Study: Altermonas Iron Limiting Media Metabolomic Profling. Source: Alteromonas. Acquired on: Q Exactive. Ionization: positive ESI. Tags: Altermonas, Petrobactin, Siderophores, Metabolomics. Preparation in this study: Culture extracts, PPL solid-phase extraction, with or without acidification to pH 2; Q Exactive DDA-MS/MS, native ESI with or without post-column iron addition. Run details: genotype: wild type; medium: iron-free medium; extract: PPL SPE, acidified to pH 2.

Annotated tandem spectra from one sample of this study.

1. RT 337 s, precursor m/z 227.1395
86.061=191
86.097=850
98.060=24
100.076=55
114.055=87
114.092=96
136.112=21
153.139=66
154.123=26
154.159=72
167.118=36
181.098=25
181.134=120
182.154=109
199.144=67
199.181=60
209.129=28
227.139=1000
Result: The ion is C11H19N2O3+. Class: Carboxylic acids and derivatives.
Peak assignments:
227.139 C11H19N2O3+ precursor
199.144 C10H19N2O2+ (loss of CO)
181.134 C10H17N2O+ (loss of CH2O2)
167.118 C9H15N2O+ (loss of C2H4O2)
153.139 C9H17N2+ (loss of C2H2O3)
114.092 C6H12NO+
114.055 C5H8NO2+
100.076 C5H10NO+
86.097 C5H12N+
86.061 C4H8NO+

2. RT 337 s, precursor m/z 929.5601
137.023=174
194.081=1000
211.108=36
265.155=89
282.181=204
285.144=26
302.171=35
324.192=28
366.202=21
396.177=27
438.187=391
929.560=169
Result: Unassigned.

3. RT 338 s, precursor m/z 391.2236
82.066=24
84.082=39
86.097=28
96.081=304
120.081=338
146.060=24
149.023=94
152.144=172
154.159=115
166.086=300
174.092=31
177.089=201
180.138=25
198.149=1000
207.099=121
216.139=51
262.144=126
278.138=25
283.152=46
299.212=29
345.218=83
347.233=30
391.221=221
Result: Formula only (level 4): C21H30N2O5, [M+H]+.
Peak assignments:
391.221 C21H31N2O5+ precursor
345.218 C20H29N2O3+ (loss of CH2O2)
262.144 C15H20NO3+
216.139 C14H18NO+
198.149 C11H20NO2+
166.086 C9H12NO2+
154.159 C10H20N+
152.144 C10H18N+
149.023 C8H5O3+
120.081 C8H10N+
96.081 C6H10N+

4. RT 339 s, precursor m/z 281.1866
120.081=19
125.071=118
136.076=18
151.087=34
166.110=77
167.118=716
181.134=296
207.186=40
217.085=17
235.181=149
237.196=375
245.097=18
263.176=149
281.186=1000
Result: The ion is C15H25N2O3+.
Peak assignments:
281.186 C15H25N2O3+ precursor
263.176 C15H23N2O2+ (loss of H2O)
237.196 C14H25N2O+ (loss of CO2)
235.181 C14H23N2O+ (loss of CH2O2)
207.186 C13H23N2+ (loss of C2H2O3)
181.134 C10H17N2O+
167.118 C9H15N2O+
166.110 C9H14N2O+•
151.087 C8H11N2O+
125.071 C6H9N2O+

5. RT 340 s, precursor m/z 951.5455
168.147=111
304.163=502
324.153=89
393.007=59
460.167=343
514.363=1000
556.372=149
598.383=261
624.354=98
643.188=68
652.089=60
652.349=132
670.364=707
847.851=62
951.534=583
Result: Unknown.

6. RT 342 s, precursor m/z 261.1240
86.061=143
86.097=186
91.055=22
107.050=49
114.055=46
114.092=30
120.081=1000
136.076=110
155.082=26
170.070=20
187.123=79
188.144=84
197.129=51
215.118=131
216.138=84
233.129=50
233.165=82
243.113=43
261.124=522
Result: C14H17N2O3+; most likely C14H16N2O3 as [M+H]+. No structure assigned. Class: Carboxylic acids and derivatives.
Chance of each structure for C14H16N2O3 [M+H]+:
cyclo(Phe-4-Hyp), O=C1C(Cc2ccccc2)N=C(O)C2CC(O)CN12 26%
cyclo(-L-Phe-D-6-Hyp), O=C1C(Cc2ccccc2)N=C(O)C2(O)CCCN12 10%
3S-hydroxylcyclo(S-Pro-S-Phe), O=C1NC(Cc2ccccc2)C(=O)N2C(O)CCC12 4%
something else 60%
Peak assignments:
261.124 C14H17N2O3+ precursor
243.113 C14H15N2O2+ (loss of H2O)
233.129 C13H17N2O2+ (loss of CO)
215.118 C13H15N2O+ (loss of CH2O2)
187.123 C12H15N2+ (loss of C2H2O3)
136.076 C8H10NO+
120.081 C8H10N+
114.055 C5H8NO2+
107.050 C7H7O+
86.097 C5H12N+
86.061 C4H8NO+

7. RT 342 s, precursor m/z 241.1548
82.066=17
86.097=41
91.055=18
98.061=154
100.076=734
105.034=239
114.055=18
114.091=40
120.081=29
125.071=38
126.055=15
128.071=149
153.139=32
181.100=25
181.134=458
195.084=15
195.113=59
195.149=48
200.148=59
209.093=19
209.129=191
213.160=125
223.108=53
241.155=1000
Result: The ion is C12H21N2O3+. Class: Carboxylic acids and derivatives.
Peak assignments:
241.155 C12H21N2O3+ precursor
213.160 C11H21N2O2+ (loss of CO)
209.129 C11H17N2O2+ (loss of CH4O)
195.149 C11H19N2O+ (loss of CH2O2)
195.113 C10H15N2O2+ (loss of C2H6O)
181.134 C10H17N2O+ (loss of C2H4O2)
153.139 C9H17N2+ (loss of C3H4O3)
128.071 C6H10NO2+
125.071 C6H9N2O+
114.091 C6H12NO+
105.034 C7H5O+
100.076 C5H10NO+
98.061 C5H8NO+
86.097 C5H12N+

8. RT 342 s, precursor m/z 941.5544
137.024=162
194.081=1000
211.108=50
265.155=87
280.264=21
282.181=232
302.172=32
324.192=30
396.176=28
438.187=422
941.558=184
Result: No annotation.

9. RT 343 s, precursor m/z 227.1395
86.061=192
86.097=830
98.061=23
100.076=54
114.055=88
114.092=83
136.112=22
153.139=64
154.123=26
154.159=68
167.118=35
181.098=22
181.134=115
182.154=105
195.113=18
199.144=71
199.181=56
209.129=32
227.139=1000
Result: The ion is C11H19N2O3+. Class: Carboxylic acids and derivatives.
Peak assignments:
227.139 C11H19N2O3+ precursor
199.144 C10H19N2O2+ (loss of CO)
181.134 C10H17N2O+ (loss of CH2O2)
167.118 C9H15N2O+ (loss of C2H4O2)
153.139 C9H17N2+ (loss of C2H2O3)
114.092 C6H12NO+
114.055 C5H8NO2+
100.076 C5H10NO+
86.097 C5H12N+
86.061 C4H8NO+

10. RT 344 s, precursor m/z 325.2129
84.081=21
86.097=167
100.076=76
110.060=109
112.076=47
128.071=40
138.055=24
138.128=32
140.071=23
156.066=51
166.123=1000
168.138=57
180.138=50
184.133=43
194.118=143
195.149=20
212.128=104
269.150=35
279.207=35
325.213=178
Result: The ion is C17H29N2O4+. Class: Carboxylic acids and derivatives.
Peak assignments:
325.213 C17H29N2O4+ precursor
212.128 C11H18NO3+
194.118 C11H16NO2+
184.133 C10H18NO2+
180.138 C11H18NO+
168.138 C10H18NO+
166.123 C10H16NO+
156.066 C7H10NO3+
112.076 C6H10NO+
110.060 C6H8NO+
100.076 C5H10NO+
86.097 C5H12N+

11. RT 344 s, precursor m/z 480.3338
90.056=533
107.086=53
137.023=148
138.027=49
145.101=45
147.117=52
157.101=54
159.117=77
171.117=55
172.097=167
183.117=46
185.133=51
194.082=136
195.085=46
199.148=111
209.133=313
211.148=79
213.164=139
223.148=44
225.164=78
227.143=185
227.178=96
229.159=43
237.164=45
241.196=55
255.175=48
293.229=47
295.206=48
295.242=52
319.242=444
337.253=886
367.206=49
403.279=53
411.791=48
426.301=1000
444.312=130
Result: Neutral formula C27H45NO6 ([M+H]+); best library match Ala-CA, SMILES CC(NC(=O)CCC(C)C1CCC2C3C(O)CC4CC(O)CCC4(C)C3CC(O)C12C)C(=O)O.
Peak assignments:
444.312 C27H42NO4+ (loss of 2 H2O)
426.301 C27H40NO3+ (loss of 3 H2O)
337.253 C24H33O+
319.242 C24H31+
255.175 C18H23O+
241.196 C18H25+
237.164 C18H21+
229.159 C16H21O+
227.143 C16H19O+
225.164 C17H21+
223.148 C17H19+
213.164 C16H21+
211.148 C16H19+
209.133 C16H17+
199.148 C15H19+
185.133 C14H17+
183.117 C14H15+
172.097 C8H14NO3+ (piece *C(C)CCC(=O)NC(C)C(=O)O)
171.117 C13H15+
159.117 C12H15+
157.101 C12H13+
147.117 C11H15+
145.101 C11H13+
107.086 C8H11+
90.056 C3H8NO2+

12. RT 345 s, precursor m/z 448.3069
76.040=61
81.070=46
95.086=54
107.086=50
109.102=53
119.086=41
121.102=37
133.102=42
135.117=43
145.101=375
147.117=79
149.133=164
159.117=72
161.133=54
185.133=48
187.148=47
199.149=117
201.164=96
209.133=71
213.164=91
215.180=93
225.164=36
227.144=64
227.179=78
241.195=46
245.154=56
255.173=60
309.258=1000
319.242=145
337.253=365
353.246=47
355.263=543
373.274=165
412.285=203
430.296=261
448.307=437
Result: The ion is C26H42NO5+. Class: Steroids and steroid derivatives.
Peak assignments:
448.307 C26H42NO5+ precursor
430.296 C26H40NO4+ (loss of H2O)
412.285 C26H38NO3+ (loss of 2 H2O)
373.274 C24H37O3+ (loss of C2H5NO2)
355.263 C24H35O2+ (loss of C2H7NO3)
337.253 C24H33O+
319.242 C24H31+
309.258 C23H33+
245.154 C16H21O2+
241.195 C18H25+
227.179 C17H23+
227.144 C16H19O+
215.180 C16H23+
213.164 C16H21+
209.133 C16H17+
201.164 C15H21+
199.149 C15H19+
187.148 C14H19+
185.133 C14H17+
161.133 C12H17+
159.117 C12H15+
149.133 C11H17+
147.117 C11H15+
145.101 C11H13+
135.117 C10H15+
133.102 C10H13+
119.086 C9H11+
109.102 C8H13+
107.086 C8H11+
95.086 C7H11+
81.070 C6H9+
76.040 C2H6NO2+

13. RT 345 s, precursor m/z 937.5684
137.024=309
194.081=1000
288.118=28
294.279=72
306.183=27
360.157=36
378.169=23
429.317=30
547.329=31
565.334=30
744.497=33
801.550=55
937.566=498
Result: Unknown.

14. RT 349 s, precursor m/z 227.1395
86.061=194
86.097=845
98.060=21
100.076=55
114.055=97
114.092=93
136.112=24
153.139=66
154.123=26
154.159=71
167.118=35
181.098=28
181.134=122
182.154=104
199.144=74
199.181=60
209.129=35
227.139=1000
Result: The ion is C11H19N2O3+. Class: Carboxylic acids and derivatives.
Peak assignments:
227.139 C11H19N2O3+ precursor
209.129 C11H17N2O2+ (loss of H2O)
199.144 C10H19N2O2+ (loss of CO)
181.134 C10H17N2O+ (loss of CH2O2)
167.118 C9H15N2O+ (loss of C2H4O2)
153.139 C9H17N2+ (loss of C2H2O3)
114.092 C6H12NO+
114.055 C5H8NO2+
100.076 C5H10NO+
86.097 C5H12N+
86.061 C4H8NO+

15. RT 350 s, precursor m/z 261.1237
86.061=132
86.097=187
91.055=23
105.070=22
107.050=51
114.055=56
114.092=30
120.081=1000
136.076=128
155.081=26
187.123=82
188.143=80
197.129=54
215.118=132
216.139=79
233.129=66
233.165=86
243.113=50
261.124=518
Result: C14H17N2O3+; most likely C14H16N2O3 as [M+H]+. No structure assigned.
Chance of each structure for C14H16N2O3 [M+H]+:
cyclo(Phe-4-Hyp), O=C1C(Cc2ccccc2)N=C(O)C2CC(O)CN12 26%
cyclo(-L-Phe-D-6-Hyp), O=C1C(Cc2ccccc2)N=C(O)C2(O)CCCN12 10%
3S-hydroxylcyclo(S-Pro-S-Phe), O=C1NC(Cc2ccccc2)C(=O)N2C(O)CCC12 4%
something else 60%
Peak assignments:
261.124 C14H17N2O3+ precursor
243.113 C14H15N2O2+ (loss of H2O)
233.129 C13H17N2O2+ (loss of CO)
215.118 C13H15N2O+ (loss of CH2O2)
187.123 C12H15N2+ (loss of C2H2O3)
136.076 C8H10NO+
120.081 C8H10N+
114.055 C5H8NO2+
107.050 C7H7O+
86.097 C5H12N+
86.061 C4H8NO+

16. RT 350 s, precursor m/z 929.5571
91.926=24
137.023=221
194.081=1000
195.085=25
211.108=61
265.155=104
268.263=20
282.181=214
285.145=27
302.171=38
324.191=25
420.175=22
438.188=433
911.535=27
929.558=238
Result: Not annotated.

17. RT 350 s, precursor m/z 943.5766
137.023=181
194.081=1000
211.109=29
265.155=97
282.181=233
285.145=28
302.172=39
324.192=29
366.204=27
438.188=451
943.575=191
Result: Not annotated.

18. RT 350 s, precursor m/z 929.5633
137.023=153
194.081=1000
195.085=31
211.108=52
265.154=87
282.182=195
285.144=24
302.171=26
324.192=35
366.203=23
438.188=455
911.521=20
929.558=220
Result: No annotation.
